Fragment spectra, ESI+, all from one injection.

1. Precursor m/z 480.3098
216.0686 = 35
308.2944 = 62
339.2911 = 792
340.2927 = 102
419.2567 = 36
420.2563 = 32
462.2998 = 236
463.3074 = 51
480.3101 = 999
Fragments are those of a lysophosphatidylethanolamine. Mass fits LPE 18:1, C23H46NO7P, as [M+H]+. The chain is known only by its carbons and double bonds. RT 4.3 min.
Peak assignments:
308.2944 C20H38NO+ loss of C3H9O6P
339.2911 C21H39O3+ loss of C2H8NO4P
419.2567 C21H40O6P+ loss of C2H7NO
462.2998 C23H45NO6P+ loss of H2O
480.3101 precursor

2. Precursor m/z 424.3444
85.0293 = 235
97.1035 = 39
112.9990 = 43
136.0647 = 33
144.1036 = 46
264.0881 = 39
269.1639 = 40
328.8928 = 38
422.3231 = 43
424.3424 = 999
acylcarnitine; CAR 18:2; C25H45NO4; [M+H]+. Double-bond position and branching are not determined. RT 4.2 min.
Peak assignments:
85.0293 C4H5O2+
144.1036 C7H14NO2+
424.3424 precursor

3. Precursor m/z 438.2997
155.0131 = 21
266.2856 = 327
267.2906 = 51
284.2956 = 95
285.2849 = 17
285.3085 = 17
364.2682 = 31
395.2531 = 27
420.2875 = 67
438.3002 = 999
Ion C21H45NO6P+, likely [M+H]+ of C21H44NO6P; structure open. Confidence 0.93. RT 4.3 min.
Peak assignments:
266.2856 C18H36N+ loss of C3H9O6P
284.2956 C18H38NO+ loss of C3H7O5P
420.2875 C21H43NO5P+ loss of H2O
438.3002 precursor

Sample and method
Organism: Mus musculus
Instrument: Bruker impact HD (Q-TOF)
Preparation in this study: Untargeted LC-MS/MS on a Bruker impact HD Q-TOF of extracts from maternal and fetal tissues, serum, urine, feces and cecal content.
Material: fetal brain
Time: embryonic day 17.5
Study: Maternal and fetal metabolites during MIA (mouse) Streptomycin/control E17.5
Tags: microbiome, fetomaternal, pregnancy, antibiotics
